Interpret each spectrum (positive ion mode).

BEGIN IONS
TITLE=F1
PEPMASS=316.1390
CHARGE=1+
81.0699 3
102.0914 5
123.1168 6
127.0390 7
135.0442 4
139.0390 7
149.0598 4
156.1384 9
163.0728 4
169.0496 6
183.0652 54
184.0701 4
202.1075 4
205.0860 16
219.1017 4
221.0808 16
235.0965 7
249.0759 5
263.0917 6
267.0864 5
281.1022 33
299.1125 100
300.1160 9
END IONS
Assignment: The ion is C14H22NO7+. Retention time: 192 s.

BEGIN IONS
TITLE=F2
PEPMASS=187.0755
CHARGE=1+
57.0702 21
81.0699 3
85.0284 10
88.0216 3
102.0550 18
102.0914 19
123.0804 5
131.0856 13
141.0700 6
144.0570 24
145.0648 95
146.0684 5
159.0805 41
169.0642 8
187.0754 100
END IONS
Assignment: Peaks explained: 159.0805 C11H11O+, 145.0648 C10H9O+, 131.0856 C10H11+, 85.0284 C4H5O2+. The ion is C12H11O2+. Retention time: 123 s.

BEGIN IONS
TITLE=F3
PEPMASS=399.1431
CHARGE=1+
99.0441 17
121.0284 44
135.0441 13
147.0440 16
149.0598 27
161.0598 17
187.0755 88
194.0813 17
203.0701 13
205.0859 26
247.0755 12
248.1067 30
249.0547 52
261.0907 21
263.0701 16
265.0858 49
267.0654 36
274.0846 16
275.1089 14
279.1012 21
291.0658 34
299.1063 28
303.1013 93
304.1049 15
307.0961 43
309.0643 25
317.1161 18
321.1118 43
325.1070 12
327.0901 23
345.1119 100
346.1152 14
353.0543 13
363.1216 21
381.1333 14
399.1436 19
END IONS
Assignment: Fragments: 345.1119 C22H17O4+, 303.1013 C20H15O3+. Likely formula C22H22O7 ([M+H]+, ion C22H23O7+). Retention time: 210 s.

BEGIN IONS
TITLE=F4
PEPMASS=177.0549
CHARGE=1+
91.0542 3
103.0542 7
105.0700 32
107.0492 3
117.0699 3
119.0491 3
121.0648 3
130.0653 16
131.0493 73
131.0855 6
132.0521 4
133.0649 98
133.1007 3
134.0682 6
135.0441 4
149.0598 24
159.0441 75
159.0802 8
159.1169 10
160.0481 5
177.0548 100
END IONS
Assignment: Assigned ions: 159.0441 C10H7O2+, 133.0649 C9H9O+. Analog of 6-Methylcoumarin (Cc1ccc2oc(=O)ccc2c1); mass difference +15.9949, +O. 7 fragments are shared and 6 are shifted. Ion C10H9O3+, neutral C10H8O3. Treat the relationship as a lead only. Retention time: 203 s.

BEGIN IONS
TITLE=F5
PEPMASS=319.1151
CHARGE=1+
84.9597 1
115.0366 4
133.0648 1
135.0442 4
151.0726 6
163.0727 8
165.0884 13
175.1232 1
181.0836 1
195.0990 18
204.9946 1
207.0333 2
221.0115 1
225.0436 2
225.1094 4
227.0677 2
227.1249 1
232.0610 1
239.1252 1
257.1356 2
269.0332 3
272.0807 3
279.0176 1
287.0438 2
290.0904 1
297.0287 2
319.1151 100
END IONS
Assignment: The ion is C15H20NaO6+. Retention time: 169 s.

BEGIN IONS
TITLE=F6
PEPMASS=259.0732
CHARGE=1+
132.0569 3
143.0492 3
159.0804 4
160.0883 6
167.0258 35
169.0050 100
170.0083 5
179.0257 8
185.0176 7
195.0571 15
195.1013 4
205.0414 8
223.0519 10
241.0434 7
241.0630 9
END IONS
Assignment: Assigned ions: 223.0519 C12H12ClO2+, 195.0571 C11H12ClO+, 169.0050 C8H6ClO2+, 167.0258 C9H8ClO+. Likely formula C12H15ClO4 ([M+H]+, ion C12H16ClO4+). Retention time: 198 s.
Possible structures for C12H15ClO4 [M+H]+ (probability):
13% CC(O)C(O)CC1OCc2c1ccc(Cl)c2O (in silico)
87% none of these

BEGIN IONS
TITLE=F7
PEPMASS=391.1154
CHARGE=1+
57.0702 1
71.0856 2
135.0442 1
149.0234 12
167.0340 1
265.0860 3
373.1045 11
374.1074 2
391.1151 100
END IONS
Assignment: Fragments: 373.1045 C21H18NaO5+, 265.0860 C17H13O3+, 149.0234 C8H5O3+. Likely formula C21H20O6 ([M+Na]+, ion C21H20NaO6+). Retention time: 204 s.

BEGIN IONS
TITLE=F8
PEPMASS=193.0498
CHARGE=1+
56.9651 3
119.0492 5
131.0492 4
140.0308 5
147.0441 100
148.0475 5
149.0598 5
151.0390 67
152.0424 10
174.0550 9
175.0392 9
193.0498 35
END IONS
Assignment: Fragment formulas: 151.0390 C8H7O3+, 147.0441 C9H7O2+. Likely formula C10H8O4 ([M+H]+, ion C10H9O4+). Retention time: 106 s.

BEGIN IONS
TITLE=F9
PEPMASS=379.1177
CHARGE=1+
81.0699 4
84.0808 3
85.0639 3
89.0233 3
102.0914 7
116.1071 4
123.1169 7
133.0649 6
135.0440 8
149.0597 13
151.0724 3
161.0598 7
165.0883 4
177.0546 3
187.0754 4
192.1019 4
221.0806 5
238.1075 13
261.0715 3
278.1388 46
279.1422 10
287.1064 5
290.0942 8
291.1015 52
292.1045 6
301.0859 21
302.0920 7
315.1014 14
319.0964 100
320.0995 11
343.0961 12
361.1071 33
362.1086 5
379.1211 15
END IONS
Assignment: Main product ions: 361.1071 C22H17O5+, 319.0964 C20H15O4+, 301.0859 C20H13O3+, 291.1015 C19H15O3+. The ion is C22H19O6+. Retention time: 207 s.

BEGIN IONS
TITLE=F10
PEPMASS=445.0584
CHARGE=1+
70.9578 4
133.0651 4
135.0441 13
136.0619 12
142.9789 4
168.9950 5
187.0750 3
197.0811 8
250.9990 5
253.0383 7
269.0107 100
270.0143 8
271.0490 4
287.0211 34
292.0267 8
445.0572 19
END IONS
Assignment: Best formula C14H11ClF2N8O5 as [M+H]+; not identified further. Retention time: 161 s.

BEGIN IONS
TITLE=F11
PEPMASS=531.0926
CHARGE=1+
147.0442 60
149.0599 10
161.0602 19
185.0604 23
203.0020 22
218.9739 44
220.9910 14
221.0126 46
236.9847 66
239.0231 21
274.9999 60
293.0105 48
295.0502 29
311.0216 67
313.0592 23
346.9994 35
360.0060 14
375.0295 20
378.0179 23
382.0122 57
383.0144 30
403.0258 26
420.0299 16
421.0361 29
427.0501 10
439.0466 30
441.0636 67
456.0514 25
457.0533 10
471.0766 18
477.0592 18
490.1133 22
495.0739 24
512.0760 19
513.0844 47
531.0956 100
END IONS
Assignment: C19H13F2N10O7+ fits the precursor and fragments; [M+H]+ of C19H12F2N10O7. Structure not assigned. Retention time: 97 s.

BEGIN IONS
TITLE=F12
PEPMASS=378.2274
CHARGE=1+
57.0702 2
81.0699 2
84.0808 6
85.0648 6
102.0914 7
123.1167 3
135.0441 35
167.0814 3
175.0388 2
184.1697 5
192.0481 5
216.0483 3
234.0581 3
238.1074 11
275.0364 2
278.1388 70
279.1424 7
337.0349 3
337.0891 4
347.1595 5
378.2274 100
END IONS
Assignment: Assigned ions: 278.1388 C15H20NO4+, 238.1074 C12H16NO4+, 135.0441 C8H7O2+, 102.0914 C5H12NO+. Likely formula C21H31NO5 ([M+H]+, ion C21H32NO5+). Retention time: 170 s.

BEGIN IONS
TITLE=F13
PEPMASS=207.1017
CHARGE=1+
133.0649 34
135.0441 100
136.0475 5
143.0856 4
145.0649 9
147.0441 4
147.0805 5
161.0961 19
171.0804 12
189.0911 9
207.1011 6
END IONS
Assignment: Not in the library, but it fragments like 8-hydroxy-3-[(2S)-2-hydroxypropyl]-6-methoxyisochromen-1-one (COc1cc(O)c2c(=O)oc(CC(C)O)cc2c1) offset by -43.9898 = -CO2. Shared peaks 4, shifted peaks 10. Formula C12H14O3, [M+H]+. The formula is firmer than the structure. Retention time: 198 s.

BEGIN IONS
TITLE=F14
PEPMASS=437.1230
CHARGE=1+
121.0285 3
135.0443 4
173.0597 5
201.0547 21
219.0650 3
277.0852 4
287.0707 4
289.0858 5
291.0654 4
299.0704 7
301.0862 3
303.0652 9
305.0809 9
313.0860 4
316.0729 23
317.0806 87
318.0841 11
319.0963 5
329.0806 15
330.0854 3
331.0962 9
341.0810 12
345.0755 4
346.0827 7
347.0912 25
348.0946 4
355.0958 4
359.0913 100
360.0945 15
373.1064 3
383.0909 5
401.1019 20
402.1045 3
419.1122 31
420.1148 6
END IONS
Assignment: Fragments: 419.1122 C24H19O7+, 359.0913 C22H15O5+, 317.0806 C20H13O4+. The ion is C24H21O8+. Retention time: 207 s.

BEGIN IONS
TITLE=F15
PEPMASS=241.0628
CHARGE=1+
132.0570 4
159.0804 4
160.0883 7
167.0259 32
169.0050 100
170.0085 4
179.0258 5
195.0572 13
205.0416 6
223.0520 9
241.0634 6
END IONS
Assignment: Fragment formulas: 223.0520 C12H12ClO2+, 205.0416 C12H10ClO+, 195.0572 C11H12ClO+, 179.0258 C10H8ClO+, 169.0050 C8H6ClO2+, 167.0259 C9H8ClO+. The ion is C12H14ClO3+. Retention time: 197 s.

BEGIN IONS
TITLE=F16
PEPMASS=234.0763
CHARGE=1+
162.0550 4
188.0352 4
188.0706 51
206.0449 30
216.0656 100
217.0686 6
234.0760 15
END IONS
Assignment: Assigned ions: 216.0656 C12H10NO3+, 188.0706 C11H10NO2+. Likely formula C12H11NO4 ([M+H]+, ion C12H12NO4+). Retention time: 194 s.

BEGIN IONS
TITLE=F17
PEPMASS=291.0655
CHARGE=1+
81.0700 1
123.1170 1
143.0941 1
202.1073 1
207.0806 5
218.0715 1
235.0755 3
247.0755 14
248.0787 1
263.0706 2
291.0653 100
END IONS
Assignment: Assigned ions: 247.0755 C17H11O2+, 235.0755 C16H11O2+, 207.0806 C15H11O+. Likely formula C18H10O4 ([M+H]+, ion C18H11O4+). Retention time: 204 s.
Possible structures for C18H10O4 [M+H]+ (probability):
21% 8-(2-oxochromen-8-yl)chromen-2-one, O=c1ccc2cccc(-c3cccc4ccc(=O)oc34)c2o1
11% 3-(2-oxochromen-4-yl)chromen-2-one, O=c1cc(-c2cc3ccccc3oc2=O)c2ccccc2o1
4% 4-phenylpyrano[3,2-c]isochromene-2,6-dione, O=c1cc(-c2ccccc2)c2oc(=O)c3ccccc3c2o1
4% 3-(2-oxochromen-6-yl)chromen-2-one, O=c1ccc2cc(-c3cc4ccccc4oc3=O)ccc2o1
60% none of these

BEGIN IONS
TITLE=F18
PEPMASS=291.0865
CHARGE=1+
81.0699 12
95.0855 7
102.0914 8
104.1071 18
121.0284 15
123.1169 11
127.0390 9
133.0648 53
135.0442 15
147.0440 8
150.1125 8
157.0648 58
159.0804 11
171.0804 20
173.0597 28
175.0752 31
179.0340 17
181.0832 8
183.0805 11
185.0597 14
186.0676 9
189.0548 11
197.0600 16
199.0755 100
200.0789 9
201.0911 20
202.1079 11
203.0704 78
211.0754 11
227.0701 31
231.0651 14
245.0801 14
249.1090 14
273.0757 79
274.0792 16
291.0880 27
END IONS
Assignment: Fragment formulas: 273.0757 C15H13O5+, 199.0755 C13H11O2+. Likely formula C15H14O6 ([M+H]+, ion C15H15O6+). Retention time: 174 s.

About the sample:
Source: Alternaria
Acquired on: Q Exactive
This injection: time: 3 weeks; material: fungal culture extract; extract: ethyl acetate; method: C18 reverse phase, positive ESI, Q Exactive
Project: Chemical and Genetic Fungal Diversity
Repository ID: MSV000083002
